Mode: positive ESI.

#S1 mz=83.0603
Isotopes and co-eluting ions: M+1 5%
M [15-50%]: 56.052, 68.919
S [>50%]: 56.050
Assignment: The ion is C4H7N2+. Possibly formed in the source. RT 3.5 min. Energy setting: 53.
Assigned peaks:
- 56.050 C3H6N+ (loss of HCN)

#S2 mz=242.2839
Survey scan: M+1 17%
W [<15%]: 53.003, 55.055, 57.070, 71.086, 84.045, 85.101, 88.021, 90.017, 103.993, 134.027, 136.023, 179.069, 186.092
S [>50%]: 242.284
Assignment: The ion is C16H36N+. RT 3.5 min. Energy setting: 53.
Assigned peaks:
- 242.284 precursor
- 85.101 C6H13+ (loss of C10H23N)
- 71.086 C5H11+ (loss of C11H25N)
- 57.070 C4H9+ (loss of C12H27N)
- 55.055 C4H7+ (loss of C12H29N)

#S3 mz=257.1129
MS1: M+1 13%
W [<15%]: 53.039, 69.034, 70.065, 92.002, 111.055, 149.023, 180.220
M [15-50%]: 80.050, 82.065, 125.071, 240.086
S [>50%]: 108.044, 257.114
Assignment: Ion C11H17N2O5+, likely [M+H]+ of C11H16N2O5; structure open. RT 3.7 min. Energy setting: 53.
Ranked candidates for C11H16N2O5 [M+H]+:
- 0.42 1-(beta-Ribofuranosyl)-1,4-dihydronicotinamide, NC(=O)C1=CN(C2OC(CO)C(O)C2O)C=CC1
- 0.58 something else
Assigned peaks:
- 257.114 precursor
- 240.086 C11H14NO5+ (loss of NH3)
- 149.023 C8H5O3+ (loss of C3H12N2O2)
- 125.071 C6H9N2O+ (loss of C5H8O4)
- 111.055 C5H7N2O+ (loss of C6H10O4)
- 108.044 C6H6NO+ (loss of C5H11NO4)
- 82.065 C5H8N+ (loss of C6H9NO5)
- 80.050 C5H6N+ (loss of C6H11NO5)
- 70.065 C4H8N+ (loss of C7H9NO5)
- 69.034 C4H5O+ (loss of C7H12N2O4)
- 53.039 C4H5+

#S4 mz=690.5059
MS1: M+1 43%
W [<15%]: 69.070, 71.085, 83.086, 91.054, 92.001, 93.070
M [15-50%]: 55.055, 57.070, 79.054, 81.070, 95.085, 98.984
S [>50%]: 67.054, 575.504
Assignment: The ion is C37H73NO8P+. RT 3.8 min. Energy setting: 53.
Assigned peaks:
- 98.984 H4O4P+
- 95.085 C7H11+
- 93.070 C7H9+
- 91.054 C7H7+
- 83.086 C6H11+
- 81.070 C6H9+
- 79.054 C6H7+
- 71.085 C5H11+
- 69.070 C5H9+
- 67.054 C5H7+
- 57.070 C4H9+
- 55.055 C4H7+

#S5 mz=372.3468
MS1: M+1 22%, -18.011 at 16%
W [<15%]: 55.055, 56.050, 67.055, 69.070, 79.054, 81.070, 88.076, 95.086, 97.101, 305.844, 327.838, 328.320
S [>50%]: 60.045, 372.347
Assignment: Ion C22H46NO3+, likely [M+H]+ of C22H45NO3; structure open. RT 3.9 min. Energy setting: 53.
Assigned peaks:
- 372.347 precursor
- 328.320 C20H42NO2+ (loss of C2H4O)
- 97.101 C7H13+
- 95.086 C7H11+
- 88.076 C4H10NO+
- 81.070 C6H9+
- 79.054 C6H7+
- 69.070 C5H9+
- 67.055 C5H7+
- 60.045 C2H6NO+
- 56.050 C3H6N+
- 55.055 C4H7+

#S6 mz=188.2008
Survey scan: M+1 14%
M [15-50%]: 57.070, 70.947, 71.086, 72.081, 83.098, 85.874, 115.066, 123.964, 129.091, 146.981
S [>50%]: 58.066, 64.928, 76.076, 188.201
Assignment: Ion C11H26NO+, likely [M+H]+ of C11H25NO; structure open. RT 4.2 min. Energy setting: 53.
Ranked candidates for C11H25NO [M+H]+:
- 0.51 CCCCC(CC)COCCCN
- 0.07 3-(octan-3-ylamino)propan-1-ol, CCCCCC(CC)NCCCO
- 0.06 CCCCCC(CC)NCC(C)O (in silico)
- 0.36 something else
Assigned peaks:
- 188.201 precursor
- 76.076 C3H10NO+ (loss of C8H16)
- 72.081 C4H10N+ (loss of C7H16O)
- 71.086 C5H11+ (loss of C6H15NO)
- 58.066 C3H8N+ (loss of C8H18O)
- 57.070 C4H9+ (loss of C7H17NO)

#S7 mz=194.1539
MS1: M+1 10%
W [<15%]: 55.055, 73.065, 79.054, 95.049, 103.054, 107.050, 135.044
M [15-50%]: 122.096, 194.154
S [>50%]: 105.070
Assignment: Ion C12H20NO+, likely [M+H]+ of C12H19NO; structure open. RT 4.9 min. Energy setting: 53.
Ranked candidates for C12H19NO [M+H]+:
- 0.16 2-methyl-2-(2-phenylethylamino)propan-1-ol, CC(C)(CO)NCCc1ccccc1 (in silico)
- 0.84 something else
Assigned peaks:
- 194.154 precursor
- 122.096 C8H12N+ (loss of C4H8O)
- 107.050 C7H7O+ (loss of C5H13N)
- 105.070 C8H9+ (loss of C4H11NO)
- 103.054 C8H7+ (loss of C4H13NO)
- 95.049 C6H7O+ (loss of C6H13N)
- 79.054 C6H7+ (loss of C6H13NO)
- 73.065 C4H9O+ (loss of C8H11N)
- 55.055 C4H7+ (loss of C8H13NO)

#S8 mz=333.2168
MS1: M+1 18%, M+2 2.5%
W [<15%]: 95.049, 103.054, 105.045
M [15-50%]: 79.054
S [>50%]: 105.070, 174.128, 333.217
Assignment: Ion C19H29N2O3+, likely [M+H]+ of C19H28N2O3; structure open. RT 5.0 min. Energy setting: 53.
Assigned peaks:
- 333.217 precursor
- 174.128 C12H16N+ (loss of C7H13NO3)
- 105.070 C8H9+
- 105.045 C6H5N2+
- 103.054 C8H7+
- 95.049 C6H7O+
- 79.054 C6H7+

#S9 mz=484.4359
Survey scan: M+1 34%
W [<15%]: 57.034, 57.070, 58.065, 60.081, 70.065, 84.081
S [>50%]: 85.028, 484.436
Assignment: The ion is C29H58NO4+. RT 5.0 min. Energy setting: 53.
Assigned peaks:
- 484.436 precursor
- 85.028 C4H5O2+
- 84.081 C5H10N+
- 70.065 C4H8N+
- 60.081 C3H10N+
- 57.070 C4H9+
- 57.034 C3H5O+

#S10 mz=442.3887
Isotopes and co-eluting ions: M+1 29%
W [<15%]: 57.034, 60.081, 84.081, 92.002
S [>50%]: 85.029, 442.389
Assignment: The ion is C26H52NO4+. RT 5.1 min. Energy setting: 53.
Assigned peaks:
- 442.389 precursor
- 85.029 C4H5O2+
- 60.081 C3H10N+
- 57.034 C3H5O+

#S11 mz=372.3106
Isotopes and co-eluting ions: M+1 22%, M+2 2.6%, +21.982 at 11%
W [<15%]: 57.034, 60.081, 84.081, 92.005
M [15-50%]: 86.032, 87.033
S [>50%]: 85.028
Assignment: The ion is C21H42NO4+. RT 5.4 min. Energy setting: 53.
Assigned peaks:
- 85.028 C4H5O2+
- 84.081 C5H10N+
- 60.081 C3H10N+
- 57.034 C3H5O+

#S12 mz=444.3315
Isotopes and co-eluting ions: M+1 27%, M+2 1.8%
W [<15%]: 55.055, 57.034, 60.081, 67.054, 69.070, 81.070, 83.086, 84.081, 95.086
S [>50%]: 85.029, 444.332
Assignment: Lipid: CAR 17:1;O2 (C24H45NO6, [M+H]+). RT 5.4 min. Energy setting: 53.
Assigned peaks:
- 444.332 precursor
- 95.086 C7H11+
- 85.029 C4H5O2+
- 84.081 C5H10N+
- 69.070 C5H9+
- 67.054 C5H7+
- 60.081 C3H10N+
- 57.034 C3H5O+
- 55.055 C4H7+

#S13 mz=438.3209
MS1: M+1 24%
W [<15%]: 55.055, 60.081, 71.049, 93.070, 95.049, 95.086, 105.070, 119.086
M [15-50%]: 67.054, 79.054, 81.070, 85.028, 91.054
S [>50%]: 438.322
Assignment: CAR 18:3;O, C25H43NO5, [M+H]+; acylcarnitine by its class-specific fragments. RT 5.5 min. Energy setting: 53.
Assigned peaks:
- 438.322 precursor
- 119.086 C9H11+
- 105.070 C8H9+
- 95.086 C7H11+
- 95.049 C6H7O+
- 93.070 C7H9+
- 91.054 C7H7+
- 85.028 C4H5O2+
- 81.070 C6H9+
- 79.054 C6H7+
- 71.049 C4H7O+
- 67.054 C5H7+
- 60.081 C3H10N+
- 55.055 C4H7+

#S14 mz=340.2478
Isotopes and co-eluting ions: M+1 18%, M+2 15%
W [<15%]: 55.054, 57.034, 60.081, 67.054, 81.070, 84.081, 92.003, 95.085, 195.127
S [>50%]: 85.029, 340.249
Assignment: The ion is C19H34NO4+. RT 5.5 min. Energy setting: 53.
Assigned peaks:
- 340.249 precursor
- 85.029 C4H5O2+
- 84.081 C5H10N+
- 81.070 C6H9+
- 67.054 C5H7+
- 60.081 C3H10N+
- 57.034 C3H5O+

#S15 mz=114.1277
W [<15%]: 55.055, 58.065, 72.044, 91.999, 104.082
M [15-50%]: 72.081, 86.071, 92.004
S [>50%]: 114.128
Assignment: The ion is C7H16N+. RT 5.8 min. Energy setting: 53.
Assigned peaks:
- 114.128 precursor
- 72.081 C4H10N+ (loss of C3H6)
- 58.065 C3H8N+ (loss of C4H8)
- 55.055 C4H7+ (loss of C3H9N)

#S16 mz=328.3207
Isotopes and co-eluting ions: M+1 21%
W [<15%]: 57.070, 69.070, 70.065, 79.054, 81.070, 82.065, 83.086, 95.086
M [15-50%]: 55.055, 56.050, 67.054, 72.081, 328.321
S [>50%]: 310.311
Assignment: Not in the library, but it fragments like SPB 17:1;O2 offset by +42.0470 = +C3H6. So [M+H]+ of C20H41NO2. Treat the relationship as a lead only. RT 6.1 min. Energy setting: 53.
Assigned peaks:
- 328.321 precursor
- 310.311 C20H40NO+ (loss of H2O)
- 95.086 C7H11+
- 83.086 C6H11+
- 82.065 C5H8N+
- 81.070 C6H9+
- 79.054 C6H7+
- 70.065 C4H8N+
- 69.070 C5H9+
- 67.054 C5H7+
- 57.070 C4H9+
- 56.050 C3H6N+
- 55.055 C4H7+

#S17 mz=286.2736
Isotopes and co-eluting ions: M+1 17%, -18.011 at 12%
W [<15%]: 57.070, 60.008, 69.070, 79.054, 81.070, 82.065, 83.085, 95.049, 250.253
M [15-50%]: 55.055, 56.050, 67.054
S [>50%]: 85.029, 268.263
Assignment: Ion C17H36NO2+, likely [M+H]+ of C17H35NO2; structure open. RT 6.3 min. Energy setting: 53.
Ranked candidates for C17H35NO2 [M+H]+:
- 0.10 CCCCCCCCCCCC1CCC(O)C(CO)N1 (in silico)
- 0.90 something else
Assigned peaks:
- 268.263 C17H34NO+ (loss of H2O)
- 250.253 C17H32N+ (loss of 2 H2O)
- 95.049 C6H7O+ (loss of C11H29NO)
- 85.029 C4H5O2+
- 83.085 C6H11+
- 82.065 C5H8N+
- 81.070 C6H9+
- 79.054 C6H7+
- 69.070 C5H9+
- 67.054 C5H7+
- 57.070 C4H9+
- 56.050 C3H6N+
- 55.055 C4H7+

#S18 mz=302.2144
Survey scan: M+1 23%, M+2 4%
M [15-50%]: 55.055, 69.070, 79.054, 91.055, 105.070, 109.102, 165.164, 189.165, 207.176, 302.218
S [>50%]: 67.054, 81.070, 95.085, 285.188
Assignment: Best ion formula, uncertain: C16H32NO2S+. RT 6.3 min. Energy setting: 53.
Assigned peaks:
- 302.218 precursor
- 285.188 C16H29O2S+ (loss of NH3)
- 207.176 C14H23O+ (loss of C2H9NOS)
- 189.165 C14H21+ (loss of C2H11NO2S)
- 165.164 C12H21+ (loss of C4H11NO2S)
- 109.102 C8H13+ (loss of C8H19NO2S)
- 105.070 C8H9+ (loss of C8H23NO2S)
- 95.085 C7H11+
- 91.055 C7H7+
- 81.070 C6H9+
- 79.054 C6H7+
- 69.070 C5H9+
- 67.054 C5H7+
- 55.055 C4H7+

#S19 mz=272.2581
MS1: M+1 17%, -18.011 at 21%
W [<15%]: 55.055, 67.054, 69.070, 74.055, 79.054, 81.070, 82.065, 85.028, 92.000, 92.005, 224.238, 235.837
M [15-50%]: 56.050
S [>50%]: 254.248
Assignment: Ion C16H34NO2+, likely [M+H]+ of C16H33NO2; structure open. RT 6.4 min. Energy setting: 53.
Assigned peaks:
- 254.248 C16H32NO+ (loss of H2O)
- 224.238 C15H30N+ (loss of CH4O2)
- 85.028 C4H5O2+ (loss of C12H29N)
- 82.065 C5H8N+ (loss of C11H26O2)
- 81.070 C6H9+ (loss of C10H25NO2)
- 79.054 C6H7+ (loss of C10H27NO2)
- 69.070 C5H9+
- 67.054 C5H7+
- 56.050 C3H6N+
- 55.055 C4H7+

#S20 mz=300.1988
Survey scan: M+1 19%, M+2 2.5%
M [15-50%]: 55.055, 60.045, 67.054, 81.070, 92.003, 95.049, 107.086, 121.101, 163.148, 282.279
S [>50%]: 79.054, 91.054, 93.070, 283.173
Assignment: The ion is C16H30NO2S+. RT 6.5 min. Energy setting: 53.
Assigned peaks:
- 283.173 C16H27O2S+ (loss of NH3)
- 163.148 C12H19+ (loss of C4H11NO2S)
- 121.101 C9H13+ (loss of C7H17NO2S)
- 107.086 C8H11+ (loss of C8H19NO2S)
- 95.049 C6H7O+
- 93.070 C7H9+
- 91.054 C7H7+
- 81.070 C6H9+
- 79.054 C6H7+
- 67.054 C5H7+
- 60.045 C2H6NO+
- 55.055 C4H7+

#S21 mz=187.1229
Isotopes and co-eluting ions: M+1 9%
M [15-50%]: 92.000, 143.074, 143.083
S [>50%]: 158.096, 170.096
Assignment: Ion C12H15N2+, likely [M+H]+ of C12H14N2; structure open. RT 7.1 min. Energy setting: 53.
Ranked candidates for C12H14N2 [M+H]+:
- 0.25 Tetrahydroharman, CC1NCCc2c1[nH]c1ccccc21
- 0.75 something else
Assigned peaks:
- 170.096 C12H12N+ (loss of NH3)
- 158.096 C11H12N+ (loss of CH3N)
- 143.074 C10H9N+•

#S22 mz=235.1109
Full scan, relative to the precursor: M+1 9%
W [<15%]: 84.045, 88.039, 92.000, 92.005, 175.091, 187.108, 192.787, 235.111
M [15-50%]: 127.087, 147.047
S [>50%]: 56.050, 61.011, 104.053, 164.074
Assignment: Ion C9H19N2O3S+, likely [M+H]+ of C9H18N2O3S; structure open. Likely class: Carboxylic acids and derivatives. RT 7.3 min. Energy setting: 53.
Ranked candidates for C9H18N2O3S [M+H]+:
- 0.20 COC(=O)C(CCSC)NC(=O)C(C)N (in silico)
- 0.80 something else
Assigned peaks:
- 235.111 precursor
- 187.108 C8H15N2O3+ (loss of CH4S)
- 175.091 C7H15N2OS+ (loss of C2H4O2)
- 164.074 C6H14NO2S+ (loss of C3H5NO)
- 147.047 C6H11O2S+ (loss of C3H8N2O)
- 127.087 C6H11N2O+ (loss of C3H8O2S)
- 104.053 C4H10NS+ (loss of C5H9NO3)
- 88.039 C3H6NO2+ (loss of C6H13NOS)
- 84.045 C4H6NO+ (loss of C5H13NO2S)
- 61.011 C2H5S+ (loss of C7H14N2O3)
- 56.050 C3H6N+ (loss of C6H13NO3S)

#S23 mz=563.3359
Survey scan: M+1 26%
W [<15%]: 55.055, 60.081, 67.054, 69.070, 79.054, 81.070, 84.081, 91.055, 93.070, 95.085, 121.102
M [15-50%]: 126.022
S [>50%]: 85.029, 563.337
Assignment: The ion is C27H51N2O8S+. RT 7.4 min. Energy setting: 53.
Assigned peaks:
- 563.337 precursor
- 126.022 C2H8NO3S+
- 121.102 C9H13+
- 95.085 C7H11+
- 93.070 C7H9+
- 91.055 C7H7+
- 85.029 C4H5O2+
- 84.081 C5H10N+
- 81.070 C6H9+
- 79.054 C6H7+
- 69.070 C5H9+
- 67.054 C5H7+
- 60.081 C3H10N+
- 55.055 C4H7+

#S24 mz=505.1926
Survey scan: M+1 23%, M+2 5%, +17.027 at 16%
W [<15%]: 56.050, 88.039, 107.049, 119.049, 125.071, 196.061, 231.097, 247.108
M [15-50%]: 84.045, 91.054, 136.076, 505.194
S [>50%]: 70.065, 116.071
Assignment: Ion C23H29N4O9+, likely [M+H]+ of C23H28N4O9; structure open. RT 7.5 min. Energy setting: 53.
Ranked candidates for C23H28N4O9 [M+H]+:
- 0.20 O=C(O)CC(NC(=O)C(Cc1ccc(O)cc1)NC(=O)C1CCC(=O)N1)C(=O)N1CCCC1C(=O)O (in silico)
- 0.80 something else
Assigned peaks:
- 505.194 precursor
- 231.097 C9H15N2O5+
- 196.061 C9H10NO4+
- 136.076 C8H10NO+
- 119.049 C8H7O+
- 116.071 C5H10NO2+
- 107.049 C7H7O+
- 91.054 C7H7+
- 88.039 C3H6NO2+
- 84.045 C4H6NO+
- 70.065 C4H8N+

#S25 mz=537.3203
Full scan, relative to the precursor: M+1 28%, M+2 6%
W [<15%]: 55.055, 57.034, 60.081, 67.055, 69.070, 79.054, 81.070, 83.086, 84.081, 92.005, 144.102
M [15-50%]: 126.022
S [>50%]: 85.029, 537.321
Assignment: The ion is C25H49N2O8S+. RT 7.6 min. Energy setting: 53.
Assigned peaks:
- 537.321 precursor
- 144.102 C7H14NO2+
- 126.022 C2H8NO3S+
- 85.029 C4H5O2+
- 84.081 C5H10N+
- 83.086 C6H11+
- 81.070 C6H9+
- 79.054 C6H7+
- 69.070 C5H9+
- 67.055 C5H7+
- 60.081 C3H10N+
- 57.034 C3H5O+
- 55.055 C4H7+

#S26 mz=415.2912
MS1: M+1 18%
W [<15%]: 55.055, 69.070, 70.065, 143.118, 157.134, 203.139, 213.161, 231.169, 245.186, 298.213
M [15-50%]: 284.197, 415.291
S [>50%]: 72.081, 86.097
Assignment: Ion C20H39N4O5+, likely [M+H]+ of C20H38N4O5; structure open. RT 7.6 min. Energy setting: 53.
Ranked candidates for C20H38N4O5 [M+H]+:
- 0.07 CCC(C)C(NC(=O)C(NC(=O)C(NC(=O)C(C)N)C(C)CC)C(C)C)C(=O)O (in silico)
- 0.03 CCC(C)C(NC(=O)C(C)N)C(=O)NC(C(=O)NC(CC(C)C)C(=O)O)C(C)C (in silico)
- 0.90 something else
Assigned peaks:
- 415.291 precursor
- 298.213 C15H28N3O3+ (loss of C5H11NO2)
- 284.197 C14H26N3O3+ (loss of C6H13NO2)
- 245.186 C12H25N2O3+ (loss of C8H14N2O2)
- 213.161 C11H21N2O2+
- 203.139 C9H19N2O3+
- 157.134 C8H17N2O+
- 143.118 C7H15N2O+
- 86.097 C5H12N+
- 72.081 C4H10N+
- 70.065 C4H8N+
- 69.070 C5H9+
- 55.055 C4H7+

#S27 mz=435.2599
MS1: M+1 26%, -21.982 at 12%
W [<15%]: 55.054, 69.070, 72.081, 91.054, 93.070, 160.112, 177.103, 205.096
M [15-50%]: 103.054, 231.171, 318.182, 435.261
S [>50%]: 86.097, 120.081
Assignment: Ion C22H35N4O5+, likely [M+H]+ of C22H34N4O5; structure open. RT 7.9 min. Energy setting: 53.
Ranked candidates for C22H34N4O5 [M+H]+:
- 0.06 CCC(C)C(NC(=O)CNC(=O)C(N)Cc1ccccc1)C(=O)NC(C(=O)O)C(C)C (in silico)
- 0.05 CCC(C)C(NC(=O)C(Cc1ccccc1)NC(=O)CN)C(=O)NC(C(=O)O)C(C)C (in silico)
- 0.89 something else
Assigned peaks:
- 435.261 precursor
- 318.182 C17H24N3O3+ (loss of C5H11NO2)
- 231.171 C11H23N2O3+
- 177.103 C10H13N2O+
- 160.112 C11H14N+
- 120.081 C8H10N+
- 103.054 C8H7+
- 93.070 C7H9+
- 91.054 C7H7+
- 86.097 C5H12N+
- 72.081 C4H10N+
- 69.070 C5H9+

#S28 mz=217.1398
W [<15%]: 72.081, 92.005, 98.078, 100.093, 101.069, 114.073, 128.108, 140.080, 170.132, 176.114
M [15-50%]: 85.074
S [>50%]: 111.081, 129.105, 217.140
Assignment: Unassigned. RT 8.0 min. Energy setting: 53.

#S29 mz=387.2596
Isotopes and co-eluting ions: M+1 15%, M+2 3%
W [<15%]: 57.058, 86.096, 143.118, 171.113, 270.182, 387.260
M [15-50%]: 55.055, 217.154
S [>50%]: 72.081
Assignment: Ion C18H35N4O5+, likely [M+H]+ of C18H34N4O5; structure open. Likely class: Polypeptides. RT 8.2 min. Energy setting: 53.
Assigned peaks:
- 387.260 precursor
- 270.182 C13H24N3O3+ (loss of C5H11NO2)
- 217.154 C10H21N2O3+ (loss of C8H14N2O2)
- 171.113 C8H15N2O2+
- 143.118 C7H15N2O+
- 86.096 C5H12N+
- 72.081 C4H10N+
- 55.055 C4H7+

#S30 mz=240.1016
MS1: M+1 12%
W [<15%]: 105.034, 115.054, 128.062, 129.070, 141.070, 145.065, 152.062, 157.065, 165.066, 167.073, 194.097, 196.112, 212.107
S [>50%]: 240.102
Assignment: The ion is C15H14NO2+. RT 8.5 min. Energy setting: 53.
Assigned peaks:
- 240.102 precursor
- 212.107 C14H14NO+ (loss of CO)
- 196.112 C14H14N+ (loss of CO2)
- 194.097 C14H12N+ (loss of CH2O2)
- 167.073 C12H9N+•
- 157.065 C11H9O+ (loss of C4H5NO)
- 152.062 C12H8+•
- 145.065 C10H9O+ (loss of C5H5NO)
- 141.070 C11H9+ (loss of C4H5NO2)
- 129.070 C10H9+ (loss of C5H5NO2)
- 128.062 C10H8+•
- 115.054 C9H7+ (loss of C6H7NO2)
- 105.034 C7H5O+ (loss of C8H9NO)

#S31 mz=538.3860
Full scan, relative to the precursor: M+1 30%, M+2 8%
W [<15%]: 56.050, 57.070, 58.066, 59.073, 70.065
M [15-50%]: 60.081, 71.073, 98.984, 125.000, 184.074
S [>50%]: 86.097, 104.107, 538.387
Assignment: LPC 19:0, C27H56NO7P, [M+H]+; lysophosphatidylcholine by its class-specific fragments. RT 9.0 min. Energy setting: 53.
Assigned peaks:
- 538.387 precursor
- 184.074 C5H15NO4P+
- 125.000 C2H6O4P+
- 104.107 C5H14NO+
- 98.984 H4O4P+
- 86.097 C5H12N+
- 60.081 C3H10N+
- 58.066 C3H8N+
- 56.050 C3H6N+

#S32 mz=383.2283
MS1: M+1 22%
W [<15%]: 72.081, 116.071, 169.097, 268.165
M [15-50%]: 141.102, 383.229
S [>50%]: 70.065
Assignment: Ion C18H31N4O5+, likely [M+H]+ of C18H30N4O5; structure open. RT 9.1 min. Energy setting: 53.
Ranked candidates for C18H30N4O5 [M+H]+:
- 0.20 CC(N)C(=O)N1CCCC1C(=O)NC(C(=O)N1CCCC1C(=O)O)C(C)C (in silico)
- 0.80 something else
Assigned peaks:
- 383.229 precursor
- 268.165 C13H22N3O3+ (loss of C5H9NO2)
- 169.097 C8H13N2O2+
- 141.102 C7H13N2O+
- 116.071 C5H10NO2+
- 72.081 C4H10N+
- 70.065 C4H8N+

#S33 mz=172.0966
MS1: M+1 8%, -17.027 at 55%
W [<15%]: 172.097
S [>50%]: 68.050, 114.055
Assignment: The ion is C8H14NO3+. RT 9.2 min. Energy setting: 53.
Assigned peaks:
- 172.097 precursor
- 114.055 C5H8NO2+ (loss of C3H6O)
- 68.050 C4H6N+ (loss of C4H8O3)

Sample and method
Species: Mus musculus
Mass spectrometer: Thermo Q Exactive Orbitrap
Dose: 3 µg per mouse
Material: duodenum intestinal content
Time: 4 h after injection
Treatment: intracerebroventricular leptin
Sample: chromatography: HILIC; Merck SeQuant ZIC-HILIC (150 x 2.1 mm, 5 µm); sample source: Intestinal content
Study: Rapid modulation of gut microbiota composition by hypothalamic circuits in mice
